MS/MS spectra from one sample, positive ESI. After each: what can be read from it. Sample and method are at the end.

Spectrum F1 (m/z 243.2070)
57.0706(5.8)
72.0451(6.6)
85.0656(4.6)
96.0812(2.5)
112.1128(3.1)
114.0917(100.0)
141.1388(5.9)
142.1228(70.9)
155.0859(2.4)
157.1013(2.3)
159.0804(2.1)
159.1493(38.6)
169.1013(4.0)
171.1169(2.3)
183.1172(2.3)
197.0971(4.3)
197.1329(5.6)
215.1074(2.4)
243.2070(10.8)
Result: Peaks explained: 159.1493 C8H19N2O+, 142.1228 C8H16NO+, 114.0917 C6H12NO+, 72.0451 C3H6NO+. C13H27N2O2+; most likely C13H26N2O2 as [M+H]+. No structure assigned. Confidence 0.97. RT = 4.4 min

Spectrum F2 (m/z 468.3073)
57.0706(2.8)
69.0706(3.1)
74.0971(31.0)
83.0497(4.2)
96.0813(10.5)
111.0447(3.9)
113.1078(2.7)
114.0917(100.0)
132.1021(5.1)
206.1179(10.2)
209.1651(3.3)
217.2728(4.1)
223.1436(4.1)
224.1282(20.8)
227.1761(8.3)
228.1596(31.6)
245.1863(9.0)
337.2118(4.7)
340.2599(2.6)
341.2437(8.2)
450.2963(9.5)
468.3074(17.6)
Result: Fragment formulas: 228.1596 C12H22NO3+, 224.1282 C12H18NO3+, 206.1179 C12H16NO2+, 114.0917 C6H12NO+, 96.0813 C6H10N+, 74.0971 C4H12N+. Composition C24H42N3O6+; not identified further. Possibly formed in the source. Confidence 0.97. RT = 4.6 min

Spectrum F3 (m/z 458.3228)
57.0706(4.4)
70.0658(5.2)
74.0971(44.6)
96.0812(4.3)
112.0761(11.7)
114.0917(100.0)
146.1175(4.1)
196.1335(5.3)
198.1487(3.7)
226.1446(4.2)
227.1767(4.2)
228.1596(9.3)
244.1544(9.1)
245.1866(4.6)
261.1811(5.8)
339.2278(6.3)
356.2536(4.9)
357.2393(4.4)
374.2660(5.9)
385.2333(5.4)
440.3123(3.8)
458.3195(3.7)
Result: Fragment formulas: 114.0917 C6H12NO+, 74.0971 C4H12N+. C23H44N3O6+; most likely C23H43N3O6 as [M+H]+. No structure assigned. Confidence 0.93. RT = 4.6 min

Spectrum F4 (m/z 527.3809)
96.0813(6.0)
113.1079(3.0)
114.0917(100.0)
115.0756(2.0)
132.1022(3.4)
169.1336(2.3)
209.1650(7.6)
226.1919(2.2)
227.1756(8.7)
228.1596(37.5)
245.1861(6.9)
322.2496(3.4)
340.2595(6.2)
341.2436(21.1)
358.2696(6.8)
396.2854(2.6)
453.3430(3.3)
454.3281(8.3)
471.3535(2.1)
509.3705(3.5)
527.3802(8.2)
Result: C27H51N4O6+; most likely C27H50N4O6 as [M+H]+. No structure assigned. Confidence 0.99. RT = 4.6 min.
Possible structures for C27H50N4O6 [M+H]+ (probability): CCC(=O)NCCCCCC(=O)NCCCCCC(=O)NCCCCCC(=O)NCCCCCC(=O)O (in silico), p=0.22; none of these, p=0.78

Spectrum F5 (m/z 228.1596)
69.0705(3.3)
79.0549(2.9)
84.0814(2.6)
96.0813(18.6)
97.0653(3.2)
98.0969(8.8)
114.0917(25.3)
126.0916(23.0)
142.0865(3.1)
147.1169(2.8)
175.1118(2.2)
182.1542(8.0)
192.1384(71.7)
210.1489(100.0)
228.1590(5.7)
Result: Level 3: related to the [M+H]+ ion of swainsonine, OC1CN2CCCC(O)C2C1O, with +C4H6 (+54.0470 Da). (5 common, 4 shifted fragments) Likely C12H21NO3, observed as [M+H]+. Treat the relationship as a lead only. Co-elutes with F4, which gives this ion as a fragment: possibly formed in the source. RT = 4.7 min

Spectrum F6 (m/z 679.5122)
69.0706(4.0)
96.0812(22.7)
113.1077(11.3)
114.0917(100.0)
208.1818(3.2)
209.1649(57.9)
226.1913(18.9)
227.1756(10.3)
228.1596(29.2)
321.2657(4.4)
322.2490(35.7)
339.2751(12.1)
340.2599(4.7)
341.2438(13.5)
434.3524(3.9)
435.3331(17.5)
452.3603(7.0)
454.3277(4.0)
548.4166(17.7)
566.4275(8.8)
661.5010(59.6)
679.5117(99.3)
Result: Peaks explained: 228.1596 C12H22NO3+, 226.1913 C12H24N3O+, 209.1649 C12H21N2O+, 114.0917 C6H12NO+, 113.1077 C6H13N2+, 96.0812 C6H10N+. Composition C36H67N6O6+; not identified further. Class: Lactams. Confidence 0.90. RT = 4.7 min

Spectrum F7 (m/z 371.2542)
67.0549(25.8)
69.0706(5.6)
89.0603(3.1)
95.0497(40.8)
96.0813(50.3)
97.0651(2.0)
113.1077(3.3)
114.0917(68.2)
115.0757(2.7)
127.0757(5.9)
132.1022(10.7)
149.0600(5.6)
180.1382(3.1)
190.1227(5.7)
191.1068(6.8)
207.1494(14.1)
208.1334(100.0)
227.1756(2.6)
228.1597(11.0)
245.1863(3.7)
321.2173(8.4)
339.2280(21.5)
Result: Fragment formulas: 208.1334 C12H18NO2+, 114.0917 C6H12NO+, 96.0813 C6H10N+. C19H35N2O5+; most likely C19H34N2O5 as [M+H]+. No structure assigned. Confidence 0.94. RT = 4.7 min

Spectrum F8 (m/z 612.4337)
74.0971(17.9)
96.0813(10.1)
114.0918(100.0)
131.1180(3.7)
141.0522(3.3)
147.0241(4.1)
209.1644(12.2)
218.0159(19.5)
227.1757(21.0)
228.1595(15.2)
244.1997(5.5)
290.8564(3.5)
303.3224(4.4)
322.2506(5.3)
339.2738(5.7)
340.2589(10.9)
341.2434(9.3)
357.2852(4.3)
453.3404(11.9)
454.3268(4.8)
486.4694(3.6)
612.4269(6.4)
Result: Fragments: 322.2506 C18H32N3O2+, 228.1595 C12H22NO3+, 227.1757 C12H23N2O2+, 114.0918 C6H12NO+, 96.0813 C6H10N+, 74.0971 C4H12N+. C31H58N5O7+; most likely C31H57N5O7 as [M+H]+. No structure assigned. Confidence 0.95. RT = 4.8 min.
Possible structures for C31H57N5O7 [M+H]+ (probability): COC(=O)CCCCC(=O)NCCCCCC(=O)NCCCCCC(=O)NCCCCCC(=O)NCCCCCC(N)=O (in silico), p=0.10; none of these, p=0.90

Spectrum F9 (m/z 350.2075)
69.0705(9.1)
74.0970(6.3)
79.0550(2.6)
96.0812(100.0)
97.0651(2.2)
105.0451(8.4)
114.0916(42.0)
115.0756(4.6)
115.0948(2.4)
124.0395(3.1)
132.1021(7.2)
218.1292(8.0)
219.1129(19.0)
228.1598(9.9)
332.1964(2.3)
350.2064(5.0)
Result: Fragment formulas: 114.0916 C6H12NO+, 96.0812 C6H10N+. C18H28N3O4+; most likely C18H27N3O4 as [M+H]+. No structure assigned. Confidence 1.00. RT = 4.8 min.
Possible structures for C18H27N3O4 [M+H]+ (probability): O=C(O)CCCCCNC(=O)CCCCCNC(=O)c1ccccn1 (in silico), p=0.21; none of these, p=0.79

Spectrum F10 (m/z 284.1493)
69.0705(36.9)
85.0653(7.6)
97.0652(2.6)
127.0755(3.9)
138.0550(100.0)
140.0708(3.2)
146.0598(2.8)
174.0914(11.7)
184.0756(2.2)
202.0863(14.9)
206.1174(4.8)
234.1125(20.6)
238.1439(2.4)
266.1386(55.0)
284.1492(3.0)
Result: Main product ions: 234.1125 C13H16NO3+, 202.0863 C12H12NO2+, 138.0550 C7H8NO2+, 69.0705 C5H9+. Composition C14H22NO5+; not identified further. Confidence 0.99. RT = 4.8 min

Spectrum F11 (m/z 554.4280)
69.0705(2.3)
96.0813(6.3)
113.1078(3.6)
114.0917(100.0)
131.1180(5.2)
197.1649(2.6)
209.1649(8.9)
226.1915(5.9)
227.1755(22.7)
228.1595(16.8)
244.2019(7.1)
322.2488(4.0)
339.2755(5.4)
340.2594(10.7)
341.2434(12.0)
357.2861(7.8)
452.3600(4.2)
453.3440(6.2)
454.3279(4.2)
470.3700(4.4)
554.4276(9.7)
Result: Peaks explained: 244.2019 C12H26N3O2+, 228.1595 C12H22NO3+, 227.1755 C12H23N2O2+, 209.1649 C12H21N2O+, 114.0917 C6H12NO+, 96.0813 C6H10N+. C29H56N5O5+; most likely C29H55N5O5 as [M+H]+. No structure assigned. Confidence 0.98. RT = 5.0 min

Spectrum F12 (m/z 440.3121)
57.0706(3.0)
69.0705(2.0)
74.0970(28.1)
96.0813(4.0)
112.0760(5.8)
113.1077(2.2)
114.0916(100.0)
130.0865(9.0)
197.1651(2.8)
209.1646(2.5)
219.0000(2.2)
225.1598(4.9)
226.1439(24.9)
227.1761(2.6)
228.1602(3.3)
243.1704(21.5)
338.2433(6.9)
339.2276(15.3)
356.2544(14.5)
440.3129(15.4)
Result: Peaks explained: 243.1704 C12H23N2O3+, 226.1439 C12H20NO3+, 130.0865 C6H12NO2+, 114.0916 C6H12NO+, 112.0760 C6H10NO+, 74.0970 C4H12N+. Composition C23H42N3O5+; not identified further. Confidence 0.97. RT = 5.0 min

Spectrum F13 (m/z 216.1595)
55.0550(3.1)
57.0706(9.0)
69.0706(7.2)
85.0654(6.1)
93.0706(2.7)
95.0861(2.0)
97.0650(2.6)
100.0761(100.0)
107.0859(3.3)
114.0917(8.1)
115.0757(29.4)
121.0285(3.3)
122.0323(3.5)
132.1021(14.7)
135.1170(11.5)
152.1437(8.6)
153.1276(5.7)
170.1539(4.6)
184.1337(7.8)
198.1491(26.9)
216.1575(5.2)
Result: Assigned ions: 132.1021 C6H14NO2+, 115.0757 C6H11O2+, 100.0761 C5H10NO+, 57.0706 C4H9+. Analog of Val-C5:0 (CCCCC(=O)NC(C(=O)O)C(C)C); mass difference +14.0157, +CH2. (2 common, 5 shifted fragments) Formula C11H21NO3, [M+H]+. Treat the relationship as a lead only. RT = 5.1 min

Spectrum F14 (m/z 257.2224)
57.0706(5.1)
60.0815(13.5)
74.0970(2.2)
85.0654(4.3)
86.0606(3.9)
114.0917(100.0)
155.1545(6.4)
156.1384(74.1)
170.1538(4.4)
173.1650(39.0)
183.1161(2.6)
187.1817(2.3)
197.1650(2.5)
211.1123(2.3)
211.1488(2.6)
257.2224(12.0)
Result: Main product ions: 173.1650 C9H21N2O+, 156.1384 C9H18NO+, 114.0917 C6H12NO+. Composition C14H29N2O2+; not identified further. Confidence 0.99. RT = 5.2 min

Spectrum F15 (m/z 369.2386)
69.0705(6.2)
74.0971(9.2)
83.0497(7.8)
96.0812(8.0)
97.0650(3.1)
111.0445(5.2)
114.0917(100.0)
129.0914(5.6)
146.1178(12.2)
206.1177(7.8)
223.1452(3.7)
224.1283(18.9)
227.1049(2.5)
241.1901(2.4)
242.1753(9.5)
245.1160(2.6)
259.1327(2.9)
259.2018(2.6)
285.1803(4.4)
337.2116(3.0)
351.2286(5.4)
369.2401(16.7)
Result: Main product ions: 242.1753 C13H24NO3+, 224.1283 C12H18NO3+, 146.1178 C7H16NO2+, 114.0917 C6H12NO+. C19H33N2O5+; most likely C19H32N2O5 as [M+H]+. No structure assigned. Confidence 0.86. RT = 5.2 min

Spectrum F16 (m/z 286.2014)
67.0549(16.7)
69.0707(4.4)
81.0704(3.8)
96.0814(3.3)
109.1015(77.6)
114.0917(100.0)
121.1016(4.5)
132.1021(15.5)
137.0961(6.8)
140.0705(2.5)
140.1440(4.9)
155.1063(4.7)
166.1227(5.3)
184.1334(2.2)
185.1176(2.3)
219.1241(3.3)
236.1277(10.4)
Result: Assigned ions: 132.1021 C6H14NO2+, 114.0917 C6H12NO+, 109.1015 C8H13+, 67.0549 C5H7+. Composition C15H28NO4+; not identified further. Confidence 1.00. RT = 5.3 min

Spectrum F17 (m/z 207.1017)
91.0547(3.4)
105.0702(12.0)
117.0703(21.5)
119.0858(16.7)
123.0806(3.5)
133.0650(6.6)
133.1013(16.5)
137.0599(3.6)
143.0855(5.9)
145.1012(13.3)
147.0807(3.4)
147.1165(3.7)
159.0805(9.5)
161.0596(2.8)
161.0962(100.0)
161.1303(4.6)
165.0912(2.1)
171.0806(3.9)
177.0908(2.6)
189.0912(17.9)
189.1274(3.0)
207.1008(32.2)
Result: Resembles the [M+H]+ spectrum of Terrecyclic Acid (C=C1C(=O)CC2C3CCC(C(=O)O)C12CC3(C)C, m/z 249.1485); the precursor differs by -C3H6. 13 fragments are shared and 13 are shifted. Likely C12H14O3, observed as [M+H]+. The formula is firmer than the structure. RT = 5.4 min

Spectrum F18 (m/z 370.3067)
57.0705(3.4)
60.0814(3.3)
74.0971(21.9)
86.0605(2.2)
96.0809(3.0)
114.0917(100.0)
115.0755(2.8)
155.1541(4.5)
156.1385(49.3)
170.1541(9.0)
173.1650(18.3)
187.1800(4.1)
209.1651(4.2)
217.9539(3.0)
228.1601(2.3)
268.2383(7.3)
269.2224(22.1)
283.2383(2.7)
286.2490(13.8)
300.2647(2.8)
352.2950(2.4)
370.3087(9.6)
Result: Main product ions: 269.2224 C15H29N2O2+, 156.1385 C9H18NO+, 114.0917 C6H12NO+. C20H40N3O3+; most likely C20H39N3O3 as [M+H]+. No structure assigned. Confidence 0.97. RT = 5.6 min

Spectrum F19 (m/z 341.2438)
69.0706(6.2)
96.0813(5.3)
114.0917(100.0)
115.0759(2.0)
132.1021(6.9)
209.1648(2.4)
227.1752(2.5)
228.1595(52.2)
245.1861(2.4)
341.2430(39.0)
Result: Peaks explained: 228.1595 C12H22NO3+, 132.1021 C6H14NO2+, 114.0917 C6H12NO+. Composition C18H33N2O4+; not identified further. Confidence 0.93. RT = 5.6 min

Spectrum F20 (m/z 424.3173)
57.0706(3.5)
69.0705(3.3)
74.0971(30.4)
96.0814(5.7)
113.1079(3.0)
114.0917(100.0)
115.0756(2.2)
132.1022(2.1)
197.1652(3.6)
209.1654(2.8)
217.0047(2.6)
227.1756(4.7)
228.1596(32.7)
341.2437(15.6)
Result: Ion formula probably C23H42N3O4+. Another ion of the same compound would help confirm this. Confidence 0.73. RT = 5.6 min

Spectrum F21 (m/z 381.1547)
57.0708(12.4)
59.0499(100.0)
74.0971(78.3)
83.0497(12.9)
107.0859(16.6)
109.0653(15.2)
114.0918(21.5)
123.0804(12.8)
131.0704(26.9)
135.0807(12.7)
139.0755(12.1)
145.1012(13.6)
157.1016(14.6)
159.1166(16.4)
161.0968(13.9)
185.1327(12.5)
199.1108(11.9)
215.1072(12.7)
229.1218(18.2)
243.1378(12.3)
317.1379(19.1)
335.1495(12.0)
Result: Assigned ions: 131.0704 C6H11O3+, 59.0499 C3H7O+. C19H25O8+; most likely C19H24O8 as [M+H]+. No structure assigned. Confidence 0.96. RT = 5.6 min

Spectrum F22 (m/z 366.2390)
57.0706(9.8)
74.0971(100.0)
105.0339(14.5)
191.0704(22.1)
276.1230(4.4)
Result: Ion C19H32N3O4+; neutral C19H31N3O4, RDBE 6; structure open. RT = 5.6 min

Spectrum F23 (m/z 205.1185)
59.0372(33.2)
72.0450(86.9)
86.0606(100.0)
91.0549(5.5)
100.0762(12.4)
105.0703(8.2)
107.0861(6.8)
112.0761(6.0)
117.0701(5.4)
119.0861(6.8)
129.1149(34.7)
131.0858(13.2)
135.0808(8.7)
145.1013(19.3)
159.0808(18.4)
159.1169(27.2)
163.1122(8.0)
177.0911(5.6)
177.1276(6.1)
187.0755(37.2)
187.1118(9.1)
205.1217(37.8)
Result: Fragment formulas: 112.0761 C6H10NO+, 100.0762 C5H10NO+, 91.0549 C7H7+, 86.0606 C4H8NO+, 72.0450 C3H6NO+. C8H17N2O4+; most likely C8H16N2O4 as [M+H]+. No structure assigned. Confidence 0.96. RT = 5.8 min.
Possible structures for C8H16N2O4 [M+H]+ (probability): (8-amino-8-oxooctyl) nitrate, NC(=O)CCCCCCCO[N+](=O)[O-], p=0.37; none of these, p=0.63

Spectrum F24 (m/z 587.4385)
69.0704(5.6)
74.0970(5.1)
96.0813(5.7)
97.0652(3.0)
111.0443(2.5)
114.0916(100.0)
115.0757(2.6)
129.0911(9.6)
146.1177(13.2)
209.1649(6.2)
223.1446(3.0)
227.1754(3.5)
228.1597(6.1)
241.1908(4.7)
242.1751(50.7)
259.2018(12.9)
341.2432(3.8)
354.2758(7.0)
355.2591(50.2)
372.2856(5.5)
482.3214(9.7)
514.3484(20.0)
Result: Main product ions: 242.1751 C13H24NO3+, 114.0916 C6H12NO+. C30H59N4O7+; most likely C30H55N3O7 as [M+NH4]+. No structure assigned. Confidence 0.95. RT = 5.9 min

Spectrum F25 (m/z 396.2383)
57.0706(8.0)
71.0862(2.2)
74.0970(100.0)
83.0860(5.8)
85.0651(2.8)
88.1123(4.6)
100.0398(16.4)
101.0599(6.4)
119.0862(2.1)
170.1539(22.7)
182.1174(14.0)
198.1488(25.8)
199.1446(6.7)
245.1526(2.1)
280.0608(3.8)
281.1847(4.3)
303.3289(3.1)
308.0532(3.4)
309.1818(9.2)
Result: Composition C21H34NO6+; not identified further. Another ion of the same compound would help confirm this. Confidence 0.93. RT = 6.3 min

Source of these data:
Source given for the study: environmental samples
Mass spectrometer: Q Exactive HF
Study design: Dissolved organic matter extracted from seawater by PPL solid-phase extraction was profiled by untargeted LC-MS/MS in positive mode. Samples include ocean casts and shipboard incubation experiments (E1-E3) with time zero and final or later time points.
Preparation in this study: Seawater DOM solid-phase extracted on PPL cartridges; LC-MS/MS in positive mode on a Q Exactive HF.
Setting: incubation experiment E1
Extract: PPL solid-phase extraction
Material: seawater dissolved organic matter
Method: LC-MS/MS positive mode, Q Exactive HF
Data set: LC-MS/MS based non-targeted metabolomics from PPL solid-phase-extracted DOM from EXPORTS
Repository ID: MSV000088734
